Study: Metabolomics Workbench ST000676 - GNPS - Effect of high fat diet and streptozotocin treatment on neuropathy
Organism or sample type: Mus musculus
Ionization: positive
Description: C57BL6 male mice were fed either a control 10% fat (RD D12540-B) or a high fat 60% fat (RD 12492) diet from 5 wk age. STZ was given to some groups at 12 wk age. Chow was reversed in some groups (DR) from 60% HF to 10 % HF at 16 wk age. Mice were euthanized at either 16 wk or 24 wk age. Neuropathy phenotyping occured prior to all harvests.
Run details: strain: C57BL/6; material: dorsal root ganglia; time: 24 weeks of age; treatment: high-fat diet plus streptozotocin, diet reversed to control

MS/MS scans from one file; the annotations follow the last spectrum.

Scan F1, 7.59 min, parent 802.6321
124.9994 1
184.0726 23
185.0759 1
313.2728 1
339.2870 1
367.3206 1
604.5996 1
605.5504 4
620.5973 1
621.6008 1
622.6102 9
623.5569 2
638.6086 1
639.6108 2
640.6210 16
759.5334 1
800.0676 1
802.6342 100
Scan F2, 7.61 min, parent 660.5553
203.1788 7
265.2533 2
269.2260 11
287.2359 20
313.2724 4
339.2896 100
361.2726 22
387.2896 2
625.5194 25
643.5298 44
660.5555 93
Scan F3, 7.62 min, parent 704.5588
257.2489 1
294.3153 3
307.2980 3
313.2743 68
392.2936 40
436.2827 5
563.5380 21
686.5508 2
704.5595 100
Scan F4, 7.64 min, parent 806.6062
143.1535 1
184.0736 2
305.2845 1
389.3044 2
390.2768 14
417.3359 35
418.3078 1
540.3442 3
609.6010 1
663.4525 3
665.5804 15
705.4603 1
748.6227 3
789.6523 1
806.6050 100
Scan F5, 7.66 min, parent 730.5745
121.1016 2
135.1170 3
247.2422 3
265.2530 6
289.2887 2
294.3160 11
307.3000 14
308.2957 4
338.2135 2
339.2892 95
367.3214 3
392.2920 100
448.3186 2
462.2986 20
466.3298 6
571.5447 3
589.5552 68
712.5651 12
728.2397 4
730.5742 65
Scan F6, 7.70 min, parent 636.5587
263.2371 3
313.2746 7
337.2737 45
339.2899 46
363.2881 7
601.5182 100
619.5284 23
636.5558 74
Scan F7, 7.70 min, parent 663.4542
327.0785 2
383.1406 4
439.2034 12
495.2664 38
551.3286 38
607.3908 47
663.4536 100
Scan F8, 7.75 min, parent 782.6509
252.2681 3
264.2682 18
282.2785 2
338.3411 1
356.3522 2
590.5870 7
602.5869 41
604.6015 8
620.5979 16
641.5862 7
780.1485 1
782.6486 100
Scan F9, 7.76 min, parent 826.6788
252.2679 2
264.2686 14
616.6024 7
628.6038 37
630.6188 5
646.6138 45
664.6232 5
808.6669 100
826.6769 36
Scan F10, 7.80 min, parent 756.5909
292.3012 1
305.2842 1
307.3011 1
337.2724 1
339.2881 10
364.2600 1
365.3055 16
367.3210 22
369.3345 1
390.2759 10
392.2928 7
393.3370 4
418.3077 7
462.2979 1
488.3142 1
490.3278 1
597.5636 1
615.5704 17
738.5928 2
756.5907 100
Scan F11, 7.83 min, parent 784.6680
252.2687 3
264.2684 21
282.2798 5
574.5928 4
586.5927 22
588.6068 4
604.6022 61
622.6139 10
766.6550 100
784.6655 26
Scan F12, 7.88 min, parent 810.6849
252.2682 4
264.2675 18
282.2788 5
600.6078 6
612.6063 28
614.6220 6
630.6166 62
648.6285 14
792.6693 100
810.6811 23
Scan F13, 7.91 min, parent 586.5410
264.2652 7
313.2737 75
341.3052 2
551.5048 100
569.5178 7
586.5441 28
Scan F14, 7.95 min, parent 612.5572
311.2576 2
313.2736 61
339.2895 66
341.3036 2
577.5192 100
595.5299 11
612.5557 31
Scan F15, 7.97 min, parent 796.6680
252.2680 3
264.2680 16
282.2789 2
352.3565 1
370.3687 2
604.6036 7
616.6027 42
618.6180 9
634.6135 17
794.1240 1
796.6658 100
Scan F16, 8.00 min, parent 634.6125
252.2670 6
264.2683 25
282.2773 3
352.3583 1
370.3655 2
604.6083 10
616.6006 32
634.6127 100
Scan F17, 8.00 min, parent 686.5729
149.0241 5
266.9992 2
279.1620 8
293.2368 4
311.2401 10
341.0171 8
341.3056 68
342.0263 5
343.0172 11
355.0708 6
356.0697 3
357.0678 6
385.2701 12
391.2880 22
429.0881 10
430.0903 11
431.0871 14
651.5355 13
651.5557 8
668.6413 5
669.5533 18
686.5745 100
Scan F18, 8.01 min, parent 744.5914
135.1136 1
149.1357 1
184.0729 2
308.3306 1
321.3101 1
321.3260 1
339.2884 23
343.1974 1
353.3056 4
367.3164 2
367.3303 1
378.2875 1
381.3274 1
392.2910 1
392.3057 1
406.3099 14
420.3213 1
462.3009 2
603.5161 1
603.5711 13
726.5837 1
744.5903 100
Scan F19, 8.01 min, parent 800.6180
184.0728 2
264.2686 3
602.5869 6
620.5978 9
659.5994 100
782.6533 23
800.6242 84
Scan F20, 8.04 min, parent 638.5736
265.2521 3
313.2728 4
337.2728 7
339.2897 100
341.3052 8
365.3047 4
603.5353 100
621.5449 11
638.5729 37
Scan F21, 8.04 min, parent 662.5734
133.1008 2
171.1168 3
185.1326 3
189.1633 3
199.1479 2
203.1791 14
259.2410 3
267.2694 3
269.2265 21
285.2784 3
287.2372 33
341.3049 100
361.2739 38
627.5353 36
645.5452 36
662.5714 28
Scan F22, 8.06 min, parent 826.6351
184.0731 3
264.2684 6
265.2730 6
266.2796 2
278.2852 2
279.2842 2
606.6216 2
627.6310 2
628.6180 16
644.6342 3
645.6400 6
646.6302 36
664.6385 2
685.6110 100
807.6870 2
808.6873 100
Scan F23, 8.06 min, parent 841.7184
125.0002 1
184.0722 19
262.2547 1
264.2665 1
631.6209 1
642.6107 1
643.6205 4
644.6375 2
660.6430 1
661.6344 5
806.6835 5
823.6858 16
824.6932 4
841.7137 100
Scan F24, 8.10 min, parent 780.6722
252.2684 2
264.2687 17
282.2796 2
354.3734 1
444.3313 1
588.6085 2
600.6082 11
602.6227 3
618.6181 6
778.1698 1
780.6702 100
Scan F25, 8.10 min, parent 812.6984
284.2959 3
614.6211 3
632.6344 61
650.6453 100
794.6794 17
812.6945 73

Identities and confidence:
F1 (802.6321): Lipid: PC 37:1 (C45H88NO8P, [M+H]+).
Peak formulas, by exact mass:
- 184.0726 C5H15NO4P+
- 313.2728 C19H37O3+
- 367.3206 C23H43O3+
- 605.5504 C39H73O4+
- 622.6102 C40H80NO3+
- 623.5569 C39H75O5+
- 639.6108 C44H79O2+
- 640.6210 C40H82NO4+
- 802.6342 C45H89NO8P+ (precursor)
F2 (660.5553): Level 3: DG 18:1_20:4 | C41H70O5 | [M+NH4]+.
Peak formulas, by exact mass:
- 203.1788 C15H23+
- 269.2260 C20H29+
- 287.2359 C20H31O+
- 339.2896 C21H39O3+
- 361.2726 C23H37O3+
- 625.5194 C41H69O4+ (H2O + NH3 lost)
- 643.5298 C41H71O5+ (NH3 lost)
- 660.5555 C41H74NO5+ (precursor)
F3 (704.5588): Ion C39H79NO7P+, likely [M+H]+ of C39H78NO7P; structure open.
Peak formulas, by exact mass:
- 294.3153 C20H40N+
- 307.2980 C21H39O+
- 313.2743 C19H37O3+
- 392.2936 C20H43NO4P+
- 436.2827 C21H43NO6P+
- 563.5380 C37H71O3+
- 704.5595 C39H79NO7P+ (precursor)
F4 (806.6062): Ion formula C47H85NO7P+; adduct and structure open. Class: Glycerophospholipids.
Peak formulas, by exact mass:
- 184.0736 C5H15NO4P+
- 389.3044 C25H41O3+
- 417.3359 C27H45O3+
- 540.3442 C29H51NO6P+
- 806.6050 C47H85NO7P+ (precursor)
F5 (730.5745): Ion C41H81NO7P+, likely [M+H]+ of C41H80NO7P; structure open.
Peak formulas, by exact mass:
- 265.2530 C18H33O+
- 294.3160 C20H40N+
- 307.3000 C21H39O+
- 339.2892 C21H39O3+
- 462.2986 C23H45NO6P+
- 466.3298 C23H49NO6P+
- 589.5552 C39H73O3+
- 712.5651 C41H79NO6P+ (H2O lost)
- 730.5742 C41H81NO7P+ (precursor)
F6 (636.5587): diacylglycerol; DG 18:1_18:2; C39H70O5; [M+NH4]+.
Peak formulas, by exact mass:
- 313.2746 C19H37O3+
- 337.2737 C21H37O3+
- 339.2899 C21H39O3+
- 363.2881 C23H39O3+
- 601.5182 C39H69O4+ (H2O + NH3 lost)
- 619.5284 C39H71O5+ (NH3 lost)
- 636.5558 C39H74NO5+ (precursor)
F7 (663.4542): [M+H]+ of Tris(2,4-di-tert-butylphenyl)phosphate (C42H63O4P); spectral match. CC(C)(C)c1ccc(OP(=O)(Oc2ccc(C(C)(C)C)cc2C(C)(C)C)Oc2ccc(C(C)(C)C)cc2C(C)(C)C)c(C(C)(C)C)c1.
Peak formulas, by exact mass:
- 383.1406 C22H24O4P+
- 439.2034 C26H32O4P+
- 495.2664 C30H40O4P+
- 551.3286 C34H48O4P+
- 607.3908 C38H56O4P+ (C4H8 lost)
- 663.4536 C42H64O4P+ (precursor)
F8 (782.6509): hexosylceramide; HexCer 18:1;O2/22:1; C46H87NO8; [M+H]+. Double-bond positions are not determined.
Peak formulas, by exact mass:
- 252.2681 C17H34N+
- 264.2682 C18H34N+
- 282.2785 C18H36NO+
- 356.3522 C22H46NO2+
- 590.5870 C39H76NO2+
- 602.5869 C40H76NO2+
- 604.6015 C40H78NO2+
- 620.5979 C40H78NO3+
- 641.5862 C43H77O3+
- 782.6486 C46H88NO8+ (precursor)
F9 (826.6788): Ion C48H92NO9+, likely [M+H]+ of C48H91NO9; structure open.
Peak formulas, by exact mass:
- 264.2686 C18H34N+
- 616.6024 C41H78NO2+
- 628.6038 C42H78NO2+
- 630.6188 C42H80NO2+
- 646.6138 C42H80NO3+
- 664.6232 C42H82NO4+
- 808.6669 C48H90NO8+ (H2O lost)
- 826.6769 C48H92NO9+ (precursor)
F10 (756.5909): Ion C43H83NO7P+, likely [M+H]+ of C43H82NO7P; structure open. Class: Glycerophospholipids.
Peak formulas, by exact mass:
- 339.2881 C21H39O3+
- 364.2600 C18H39NO4P+
- 365.3055 C23H41O3+
- 367.3210 C23H43O3+
- 369.3345 C23H45O3+
- 390.2759 C20H41NO4P+
- 393.3370 C25H45O3+
- 418.3077 C22H45NO4P+
- 488.3142 C25H47NO6P+
- 490.3278 C25H49NO6P+
- 615.5704 C41H75O3+
- 756.5907 C43H83NO7P+ (precursor)
F11 (784.6680): Ion C46H90NO8+, likely [M+H]+ of C46H89NO8; structure open. Class: Sphingolipids.
Peak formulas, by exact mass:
- 264.2684 C18H34N+
- 282.2798 C18H36NO+
- 586.5927 C40H76NO+
- 588.6068 C40H78NO+
- 604.6022 C40H78NO2+
- 622.6139 C40H80NO3+
- 766.6550 C46H88NO7+ (H2O lost)
- 784.6655 C46H90NO8+ (precursor)
F12 (810.6849): Ion formula C48H92NO8+; adduct and structure open. Class: Sphingolipids.
Peak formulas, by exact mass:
- 252.2682 C17H34N+
- 264.2675 C18H34N+
- 282.2788 C18H36NO+
- 600.6078 C41H78NO+
- 612.6063 C42H78NO+
- 614.6220 C42H80NO+
- 630.6166 C42H80NO2+
- 648.6285 C42H82NO3+
- 792.6693 C48H90NO7+ (H2O lost)
- 810.6811 C48H92NO8+ (precursor)
F13 (586.5410): DG 16:0_16:0, C35H68O5, [M+NH4]+; diacylglycerol by its class-specific fragments.
Peak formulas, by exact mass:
- 313.2737 C19H37O3+
- 551.5048 C35H67O4+ (H2O + NH3 lost)
- 586.5441 C35H72NO5+ (precursor)
F14 (612.5572): diacylglycerol; DG 16:0_18:1; C37H70O5; [M+NH4]+.
Peak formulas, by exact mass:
- 313.2736 C19H37O3+
- 339.2895 C21H39O3+
- 577.5192 C37H69O4+ (H2O + NH3 lost)
- 595.5299 C37H71O5+ (NH3 lost)
- 612.5557 C37H74NO5+ (precursor)
F15 (796.6680): hexosylceramide; HexCer 18:1;O2/23:1; C47H89NO8; [M+H]+.
Peak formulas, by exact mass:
- 252.2680 C17H34N+
- 264.2680 C18H34N+
- 282.2789 C18H36NO+
- 370.3687 C23H48NO2+
- 604.6036 C40H78NO2+
- 616.6027 C41H78NO2+
- 618.6180 C41H80NO2+
- 634.6135 C41H80NO3+
- 796.6658 C47H90NO8+ (precursor)
F16 (634.6125): ceramide; Cer 18:1;O2/23:1; C41H79NO3; [M+H]+. May be an in-source fragment of F15.
Peak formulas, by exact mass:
- 252.2670 C17H34N+
- 264.2683 C18H34N+
- 282.2773 C18H36NO+
- 370.3655 C23H48NO2+
- 616.6006 C41H78NO2+ (H2O lost)
- 634.6127 C41H80NO3+ (precursor)
F17 (686.5729): Level 3: DG 18:0_22:6 | C43H72O5 | [M+NH4]+.
Peak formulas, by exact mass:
- 149.0241 C8H5O3+
- 279.1620 C19H21NO+•
- 341.3056 C21H41O3+
- 651.5355 C43H71O4+ (H2O + NH3 lost)
- 651.5557 C43H73NO3+•
- 686.5745 C43H76NO5+ (precursor)
F18 (744.5914): Ion formula C42H83NO7P+; adduct and structure open. Class: Glycerophospholipids.
Peak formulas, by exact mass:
- 184.0729 C5H15NO4P+
- 339.2884 C21H39O3+
- 353.3056 C22H41O3+
- 392.2910 C20H43NO4P+
- 603.5711 C40H75O3+
- 744.5903 C42H83NO7P+ (precursor)
F19 (800.6180): Level 3: PE 40:2 | C45H86NO8P | [M+H]+.
Peak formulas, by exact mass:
- 602.5869 C40H76NO2+
- 620.5978 C40H78NO3+
- 659.5994 C43H79O4+
- 800.6242 C45H87NO8P+ (precursor)
F20 (638.5736): Head-group and chain ions give diacylglycerol: DG 18:1_18:1, C39H72O5, [M+NH4]+.
Peak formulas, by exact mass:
- 337.2728 C21H37O3+
- 339.2897 C21H39O3+
- 341.3052 C21H41O3+
- 603.5353 C39H71O4+ (H2O + NH3 lost)
- 621.5449 C39H73O5+ (NH3 lost)
- 638.5729 C39H76NO5+ (precursor)
F21 (662.5734): DG 18:0_20:4, C41H72O5, [M+NH4]+; diacylglycerol by its class-specific fragments.
Peak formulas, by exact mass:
- 203.1791 C15H23+
- 269.2265 C20H29+
- 287.2372 C20H31O+
- 341.3049 C21H41O3+
- 361.2739 C23H37O3+
- 627.5353 C41H71O4+ (H2O + NH3 lost)
- 645.5452 C41H73O5+ (NH3 lost)
- 662.5714 C41H76NO5+ (precursor)
F22 (826.6351): Level 3: PE 42:3 | C47H88NO8P | [M+H]+.
Peak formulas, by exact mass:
- 264.2684 C18H34N+
- 646.6302 C46H80N+
- 685.6110 C45H81O4+
F23 (841.7184): Lipid: SM 44:2;O2 (C49H97N2O6P, [M+H]+).
Peak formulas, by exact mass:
- 184.0722 C5H15NO4P+
- 264.2665 C18H34N+
- 631.6209 C46H79+
- 823.6858 C49H94NO6P+•
- 824.6932 C49H95NO6P+ (NH3 lost)
- 841.7137 C49H98N2O6P+ (precursor)
F24 (780.6722): Ion formula C47H90NO7+; adduct and structure open.
Peak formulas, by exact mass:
- 252.2684 C17H34N+
- 264.2687 C18H34N+
- 282.2796 C18H36NO+
- 354.3734 C23H48NO+
- 588.6085 C40H78NO+
- 600.6082 C41H78NO+
- 602.6227 C41H80NO+
- 618.6181 C41H80NO2+
- 780.6702 C47H90NO7+ (precursor)
F25 (812.6984): Ion C48H94NO8+, likely [M+H]+ of C48H93NO8; structure open.
Peak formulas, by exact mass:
- 632.6344 C42H82NO2+
- 650.6453 C42H84NO3+
- 812.6945 C48H94NO8+ (precursor)
